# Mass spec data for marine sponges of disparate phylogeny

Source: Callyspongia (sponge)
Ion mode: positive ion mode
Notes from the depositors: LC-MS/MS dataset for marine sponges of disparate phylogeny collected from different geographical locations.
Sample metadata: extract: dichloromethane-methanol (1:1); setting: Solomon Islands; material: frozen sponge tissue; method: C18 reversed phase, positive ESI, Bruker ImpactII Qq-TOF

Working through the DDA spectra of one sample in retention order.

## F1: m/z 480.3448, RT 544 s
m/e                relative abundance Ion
86.097             21                 C5H12N+
104.107            100                C5H14NO+
105.110            6
125.000            27                 C2H6O4P+
166.063            6                  C5H13NO3P+
184.073            52                 C5H15NO4P+
338.305            4
462.358            4
478.329            23
480.345            81                 C24H51NO6P+ (precursor)
Identity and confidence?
C24H51NO6P+; most likely C24H50NO6P as [M+H]+. No structure assigned. Likely class: Glycerophospholipids.

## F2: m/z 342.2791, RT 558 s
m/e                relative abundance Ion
81.070             6                  C6H9+
95.086             10                 C7H11+
105.070            79                 C8H9+
109.102            13                 C8H13+
122.096            27                 C8H12N+
123.117            6                  C9H15+
148.075            6                  C9H10NO+
274.217            7                  C18H28NO+
286.217            9                  C19H28NO+
342.279            100                C23H36NO+ (precursor)
Annotation?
Best ion formula, uncertain: C23H36NO+.

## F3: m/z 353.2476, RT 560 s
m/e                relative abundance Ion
105.070            25                 C8H9+
107.049            100                C7H7O+
107.086            22                 C8H11+
121.102            15                 C9H13+
133.065            54                 C9H9O+
133.101            16                 C10H13+
177.090            15                 C11H13O2+
203.179            18                 C15H23+
335.237            15                 C24H31O+
353.248            33                 C24H33O2+ (precursor)
What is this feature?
Best ion formula, uncertain: C24H33O2+.

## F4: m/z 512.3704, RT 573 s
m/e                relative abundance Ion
86.097             15                 C5H12N+
99.044             25                 C5H7O2+
104.107            73                 C5H14NO+
105.110            4
125.000            19                 C2H6O4P+
166.063            5                  C5H13NO3P+
184.073            42                 C5H15NO4P+
412.218            10
510.255            12
512.371            100                C25H55NO7P+ (precursor)
Identity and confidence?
C25H55NO7P+; most likely C25H54NO7P as [M+H]+. No structure assigned. Likely class: Glycerophospholipids.
Possible structures for C25H54NO7P [M+H]+ (probability): 47% 1-O-(2-methoxyhexadecyl)-glycerol-3-phosphocholine, CCCCCCCCCCCCCCC(COCC(O)COP(=O)([O-])OCC[N+](C)(C)C)OC; 53% not listed

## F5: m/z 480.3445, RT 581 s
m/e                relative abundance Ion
86.097             14                 C5H12N+
98.985             2
104.107            80                 C5H14NO+
105.111            4
125.000            24                 C2H6O4P+
166.062            4                  C5H13NO3P+
168.078            2
184.073            35                 C5H15NO4P+
185.076            2
480.345            100                C24H51NO6P+ (precursor)
Which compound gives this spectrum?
Ion formula C24H51NO6P+; adduct and structure open. Likely class: Glycerophospholipids.

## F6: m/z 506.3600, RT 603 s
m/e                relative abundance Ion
86.097             15                 C5H12N+
104.107            81                 C5H14NO+
105.111            4
125.000            21                 C2H6O4P+
166.062            5                  C5H13NO3P+
184.073            39                 C5H15NO4P+
504.343            6
506.360            100                C26H53NO6P+ (precursor)
What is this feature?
Lipid LPC O-18:2 (C26H52NO6P, [M+H]+); chains and positions are not fixed.

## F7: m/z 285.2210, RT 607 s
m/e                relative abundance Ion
95.086             25                 C7H11+
107.049            100                C7H7O+
108.053            7
109.101            9                  C8H13+
121.065            25                 C8H9O+
137.132            6                  C10H17+
147.080            19                 C10H11O+
161.096            17                 C11H13O+
175.111            6                  C12H15O+
285.221            24                 C20H29O+ (precursor)
Best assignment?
Ion formula C20H29O+; adduct and structure open.

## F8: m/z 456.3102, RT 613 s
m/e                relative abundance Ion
91.055             17                 C7H7+
95.086             17                 C7H11+
107.086            32                 C8H11+
119.085            79                 C9H11+
136.112            18                 C9H14N+
147.116            16                 C11H15+
189.128            18                 C13H17O+
286.180            100                C18H24NO2+
287.184            19
438.301            45                 C28H40NO3+
Annotation?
Ion formula C28H42NO4+; adduct and structure open.

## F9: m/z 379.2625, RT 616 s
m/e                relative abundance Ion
105.070            18                 C8H9+
107.049            100                C7H7O+
119.085            13                 C9H11+
133.065            17                 C9H9O+
133.101            15                 C10H13+
145.101            14                 C11H13+
147.117            18                 C11H15+
229.195            28                 C17H25+
361.253            23                 C26H33O+
379.263            39                 C26H35O2+ (precursor)
What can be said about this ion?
Best ion formula, uncertain: C26H35O2+.

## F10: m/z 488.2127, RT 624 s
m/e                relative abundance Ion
70.065             18                 C4H8N+
86.006             19                 C3H4NS+
120.081            33
121.084            3
123.117            4
155.063            100                C7H11N2S+
156.066            8
157.060            4
334.156            2
488.213            5                  C26H35ClN3O2S+ (precursor)
Identity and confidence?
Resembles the [M+H]+ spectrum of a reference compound (C#CCCCC(=CCl)CCC(C)C(=O)N=C(C(=O)N1CCCC1c1nccs1)C(C)C, m/z 462.1977); the precursor differs by +C2H2. 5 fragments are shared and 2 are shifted. That gives C26H34ClN3O2S ([M+H]+). Treat the relationship as a lead only.

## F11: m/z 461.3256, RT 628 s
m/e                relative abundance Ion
103.039            33                 C4H7O3+
271.205            5                  C19H27O+
327.268            5                  C23H35O+
341.283            5                  C24H37O+
359.295            9                  C24H39O2+
369.279            17                 C25H37O2+
370.282            5
387.289            12                 C25H39O3+
443.315            4                  C28H43O4+
461.326            100                C28H45O5+ (precursor)
Annotation?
Formula only (level 4): ion C28H45O5+; adduct uncertain.

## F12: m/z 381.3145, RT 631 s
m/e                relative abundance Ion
95.086             22                 C7H11+
105.070            19                 C8H9+
107.085            28                 C8H11+
109.101            22                 C8H13+
145.101            35                 C11H13+
157.101            38                 C12H13+
243.210            22                 C18H27+
363.304            73                 C27H39+
364.307            20
381.315            100                C27H41O+ (precursor)
Identity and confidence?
Ion formula C27H41O+; adduct and structure open. Likely class: Steroids and steroid derivatives.
Possible structures for C27H44O3 [M+H-2H2O]+ (probability): 10% CC(CC=CC(C)(C)O)C1CCC2C3CC=C4CC(O)CC(O)C4(C)C3CCC12C; 7% Calcitriol, C=C1C(=CC=C2CCCC3(C)C2CCC3C(C)CCCC(C)(C)O)CC(O)CC1O; 83% not listed

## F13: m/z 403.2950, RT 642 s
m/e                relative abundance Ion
99.044             7                  C5H7O2+
130.065            15                 C9H8N+
146.060            30                 C9H8NO+
158.060            100                C10H8NO+
159.063            10
175.086            18                 C10H11N2O+
240.231            7                  C15H30NO+
385.284            63                 C24H37N2O2+
386.288            16
403.295            26                 C24H39N2O3+ (precursor)
Best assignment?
Best ion formula, uncertain: C24H39N2O3+.

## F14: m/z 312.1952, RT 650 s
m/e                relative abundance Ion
130.065            6                  C9H8N+
144.081            11                 C10H10N+
170.060            7                  C11H8NO+
184.112            12                 C13H14N+
188.070            78                 C11H10NO2+
189.073            9
202.086            20                 C12H12NO2+
266.190            7                  C19H24N+
294.185            7                  C20H24NO+
312.195            100                C20H26NO2+ (precursor)
Which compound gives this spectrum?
C20H26NO2+; most likely C20H25NO2 as [M+H]+. No structure assigned.

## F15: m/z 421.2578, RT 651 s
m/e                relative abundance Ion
95.086             40                 C7H11+
109.101            41                 C8H13+
123.080            34                 C8H11O+
151.075            46                 C9H11O2+
169.085            84                 C9H13O3+
213.112            91                 C11H17O4+
269.138            57                 C14H21O5+
385.238            43                 C24H33O4+
403.247            100                C24H35O5+
404.251            28
Best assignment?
Ion formula C24H37O6+; adduct and structure open.

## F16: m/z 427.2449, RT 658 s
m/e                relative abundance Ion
95.085             3
105.070            3
107.085            4
109.065            4
121.101            4
133.100            3
367.224            100                C22H32NaO3+
368.227            23
369.231            4
427.245            55                 C24H36NaO5+ (precursor)
Which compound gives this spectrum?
Ion formula C24H36NaO5+; adduct and structure open.

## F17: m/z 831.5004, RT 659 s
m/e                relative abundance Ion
307.202            2
367.224            100
368.227            25
369.232            3
427.245            85
428.248            21
429.271            9                  C19H41O10+
431.268            2
443.240            2
831.503            5                  C48H72NaO10+ (precursor)
Which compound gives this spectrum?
Ion formula C48H72NaO10+; adduct and structure open. Likely class: Prenol lipids.

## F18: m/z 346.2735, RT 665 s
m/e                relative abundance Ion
95.085             12                 C7H11+
105.070            17                 C8H9+
107.085            22                 C8H11+
119.085            15                 C9H11+
121.101            13                 C9H13+
133.100            17                 C10H13+
135.117            12                 C10H15+
159.116            12                 C12H15+
285.222            21                 C20H29O+
346.274            100                C22H36NO2+ (precursor)
Best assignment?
Ion formula C22H36NO2+; adduct and structure open.

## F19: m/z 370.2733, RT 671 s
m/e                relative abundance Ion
93.070             29                 C7H9+
95.085             29                 C7H11+
105.069            24                 C8H9+
107.085            31                 C8H11+
121.064            100                C8H9O+
121.101            27                 C9H13+
138.091            30                 C8H12NO+
226.144            42
241.135            37
370.274            36                 C24H36NO2+ (precursor)
Which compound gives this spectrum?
C24H36NO2+; most likely C24H35NO2 as [M+H]+. No structure assigned. Likely class: Phenols.

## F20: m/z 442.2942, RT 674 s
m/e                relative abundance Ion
95.086             8                  C7H11+
105.070            8                  C8H9+
107.049            100                C7H7O+
119.085            7                  C9H11+
134.096            65                 C9H12N+
145.064            8                  C10H9O+
180.101            67                 C10H14NO2+
181.105            7
424.284            20                 C27H38NO3+
442.295            17                 C27H40NO4+ (precursor)
Which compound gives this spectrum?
Ion formula C27H40NO4+; adduct and structure open. Likely class: Macrolide lactams.

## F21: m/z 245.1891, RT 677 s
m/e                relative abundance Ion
105.069            4
107.049            40                 C7H7O+
121.064            10                 C8H9O+
132.057            4
133.064            11                 C9H9O+
146.072            6
147.080            15                 C10H11O+
161.095            100                C11H13O+
162.099            11
245.189            42                 C17H25O+ (precursor)
Which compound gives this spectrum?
Ion formula C17H25O+; adduct and structure open.

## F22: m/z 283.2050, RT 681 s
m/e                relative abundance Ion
93.070             10                 C7H9+
105.070            12                 C8H9+
107.049            16                 C7H7O+
107.085            11                 C8H11+
119.048            8                  C8H7O+
119.085            12                 C9H11+
133.101            9                  C10H13+
157.101            9                  C12H13+
159.116            9                  C12H15+
283.205            100                C20H27O+ (precursor)
Identity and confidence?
Ion formula C20H27O+; adduct and structure open.
Possible structures (probability): 11% 3,4-didehydroretinal, CC(C=CC=C(C)C=CC1=C(C)C=CCC1(C)C)=CC=O as [M+H]+; 3% 11-cis-3-hydroxyretinal, CC(C=CC=C(C)C=CC1=C(C)CC(O)CC1(C)C)=CC=O as [M+H-H2O]+; 3% 4-hydroxyretinal, CC(C=CC=C(C)C=CC1=C(C)C(O)CCC1(C)C)=CC=O as [M+H-H2O]+; 83% not listed

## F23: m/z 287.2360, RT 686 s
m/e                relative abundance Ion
105.070            3
107.049            100                C7H7O+
108.052            7
111.116            3
121.064            16                 C8H9O+
133.064            3
135.080            4                  C9H11O+
147.080            5                  C10H11O+
161.095            17                 C11H13O+
287.236            14                 C20H31O+ (precursor)
Which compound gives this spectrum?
Ion formula C20H31O+; adduct and structure open.
Possible structures for C20H30O [M+H]+ (probability): 15% 14-Isopropylpodocarpa-8,11,13-trien-13-ol, CC(C)c1c(O)ccc2c1CCC1C(C)(C)CCCC21C; 5% Ferruginol, CC(C)c1cc2c(cc1O)C1(C)CCCC(C)(C)C1CC2; 80% not listed

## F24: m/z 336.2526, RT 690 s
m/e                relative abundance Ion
83.086             8                  C6H11+
95.085             8                  C7H11+
96.081             31                 C6H10N+
107.086            8                  C8H11+
121.101            11                 C9H13+
124.075            12                 C7H10NO+
142.086            91                 C7H12NO2+
143.088            8
195.174            12                 C13H23O+
336.253            100                C20H34NO3+ (precursor)
What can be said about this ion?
Ion formula C20H34NO3+; adduct and structure open.

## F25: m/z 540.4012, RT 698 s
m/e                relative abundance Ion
86.096             19                 C5H12N+
104.107            96                 C5H14NO+
105.110            6
124.999            21                 C2H6O4P+
139.015            2
166.062            5                  C5H13NO3P+
181.026            2
184.073            54                 C5H15NO4P+
185.076            4
540.402            100                C27H59NO7P+ (precursor)
Identity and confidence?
Ion formula C27H59NO7P+; adduct and structure open. Likely class: Glycerophospholipids.

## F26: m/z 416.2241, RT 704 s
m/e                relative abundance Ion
91.054             24                 C7H7+
105.070            5                  C8H9+
138.037            6                  C7H8NS+
139.045            4
152.052            7                  C8H10NS+
354.225            54                 C23H32NS+
355.228            14
398.215            17                 C24H32NO2S+
399.218            4
416.225            100                C24H34NO3S+ (precursor)
Annotation?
C24H34NO3S+; most likely C24H33NO3S as [M+H]+. No structure assigned.

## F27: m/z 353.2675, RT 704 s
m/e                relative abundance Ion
95.086             13                 C7H11+
109.101            10                 C8H13+
137.095            22                 C9H13O+
144.080            13
165.127            22                 C11H17O+
289.253            13                 C20H33O+
317.247            63                 C21H33O2+
318.251            15
335.258            100                C21H35O3+
336.260            23
Identity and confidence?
C21H37O4+; most likely C21H36O4 as [M+H]+. No structure assigned.

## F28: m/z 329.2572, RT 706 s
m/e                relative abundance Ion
95.085             5                  C7H11+
105.070            7                  C8H9+
121.101            6                  C9H13+
144.080            100                C10H10N+
145.084            10
161.106            14                 C10H13N2+
253.194            8                  C19H25+
271.206            5                  C19H27O+
327.229            22
329.256            27                 C21H33N2O+ (precursor)
Best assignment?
C21H33N2O+; most likely C21H32N2O as [M+H]+. No structure assigned.
Possible structures for C21H32N2O [M+H]+ (probability): 7% tryptamine-C11:0, CCCCCCCCCCC(=O)NCCc1c[nH]c2ccccc12 (in silico); 93% not listed

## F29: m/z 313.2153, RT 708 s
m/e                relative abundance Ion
93.070             18                 C7H9+
105.069            20                 C8H9+
107.085            32                 C8H11+
109.101            19                 C8H13+
145.101            24                 C11H13+
157.101            19                 C12H13+
159.116            22                 C12H15+
197.132            24                 C15H17+
253.195            100                C19H25+
313.216            36                 C21H29O2+ (precursor)
Which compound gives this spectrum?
Ion formula C21H29O2+; adduct and structure open.

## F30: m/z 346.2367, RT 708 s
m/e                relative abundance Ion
93.070             29                 C7H9+
105.070            14                 C8H9+
107.085            33                 C8H11+
121.101            17                 C9H13+
134.096            23                 C9H12N+
149.132            18                 C11H17+
170.117            60                 C9H16NO2+
177.127            16                 C12H17O+
253.194            21                 C19H25+
346.237            100                C21H32NO3+ (precursor)
Annotation?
Ion formula C21H32NO3+; adduct and structure open.

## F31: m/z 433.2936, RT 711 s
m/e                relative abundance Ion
83.049             15                 C5H7O+
95.086             14                 C7H11+
97.065             12                 C6H9O+
107.085            10                 C8H11+
119.085            13                 C9H11+
121.101            11                 C9H13+
125.059            17                 C7H9O2+
143.070            100                C7H11O3+
291.231            22                 C19H31O2+
433.294            85                 C26H41O5+ (precursor)
Annotation?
Ion formula C26H41O5+; adduct and structure open.

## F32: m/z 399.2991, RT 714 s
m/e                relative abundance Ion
95.086             12                 C7H11+
109.101            9                  C8H13+
132.080            12                 C9H10N+
144.080            11
159.091            59                 C10H11N2+
160.075            98                 C10H10NO+
161.078            10
177.102            61                 C10H13N2O+
397.284            20
399.300            100                C25H39N2O2+ (precursor)
Which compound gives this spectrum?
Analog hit: FA 18:1 amide of serotonin | [M+H]+ | delta -42.0470 | -C3H6. 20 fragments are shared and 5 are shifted. Likely C25H38N2O2, observed as [M+H]+. Probably C3H6 fewer (shorter chain); the site is not known. The link is tentative.

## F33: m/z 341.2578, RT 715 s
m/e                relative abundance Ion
107.086            1
117.070            2
143.072            1
144.080            100                C10H10N+
145.084            11
161.107            8                  C10H13N2+
198.185            2
324.232            1
339.151            8
341.258            30                 C22H33N2O+ (precursor)
Which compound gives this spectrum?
C22H33N2O+; most likely C22H32N2O as [M+H]+. No structure assigned. Likely class: Indoles and derivatives.

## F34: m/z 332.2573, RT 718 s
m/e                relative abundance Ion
91.054             7                  C7H7+
93.070             8                  C7H9+
97.065             8                  C6H9O+
103.054            5                  C8H7+
107.085            5                  C8H11+
121.064            52                 C8H9O+
195.173            39                 C13H23O+
196.177            6
236.146            4
332.258            100                C21H34NO2+ (precursor)
Annotation?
Ion formula C21H34NO2+; adduct and structure open. Likely class: Phenols.

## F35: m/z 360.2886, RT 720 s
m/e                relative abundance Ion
93.070             8                  C7H9+
105.069            10                 C8H9+
121.064            70                 C8H9O+
122.068            7
131.085            11                 C10H11+
138.090            19                 C8H12NO+
159.091            12
160.075            19                 C10H10NO+
177.102            11
360.289            100                C23H38NO2+ (precursor)
Annotation?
C23H38NO2+; most likely C23H37NO2 as [M+H]+. No structure assigned.

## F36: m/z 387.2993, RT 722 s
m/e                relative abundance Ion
71.086             4                  C5H11+
85.101             5                  C6H13+
132.044            5                  C8H6NO+
132.080            6                  C9H10N+
159.091            49                 C10H11N2+
160.075            86                 C10H10NO+
161.078            10
177.101            44                 C10H13N2O+
178.105            4
387.299            100                C24H39N2O2+ (precursor)
Identity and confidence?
C24H39N2O2+; most likely C24H38N2O2 as [M+H]+. No structure assigned.
Possible structures for C24H38N2O2 [M+H]+ (probability): 11% N-[2-(5-hydroxy-1H-indol-3-yl)ethyl]tetradecanamide, CCCCCCCCCCCCCC(=O)NCCc1c[nH]c2ccc(O)cc12 (in silico); 89% not listed

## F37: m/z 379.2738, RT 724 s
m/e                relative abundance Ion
93.070             5                  C7H9+
121.101            6                  C9H13+
144.080            100                C10H10N+
145.084            11
161.107            12                 C10H13N2+
194.096            5                  C14H12N+
196.111            5                  C14H14N+
334.254            6                  C24H32N+
362.248            7                  C25H32NO+
379.274            33                 C25H35N2O+ (precursor)
Which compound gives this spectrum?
C25H35N2O+; most likely C25H34N2O as [M+H]+. No structure assigned.

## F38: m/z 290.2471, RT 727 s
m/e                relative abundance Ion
81.070             4                  C6H9+
95.085             6                  C7H11+
103.054            4                  C8H7+
105.069            63                 C8H9+
106.073            6
107.085            4                  C8H11+
122.096            13                 C8H12N+
137.059            5
215.178            3                  C16H23+
290.247            100
Identity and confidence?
C19H32NO+; most likely C19H31NO as [M+H]+. No structure assigned. Likely class: Fatty Acyls.
Possible structures for C19H31NO [M+H]+ (probability): 17% N-(2-phenylethyl)undecanamide, CCCCCCCCCCC(=O)NCCc1ccccc1 (in silico); 83% not listed
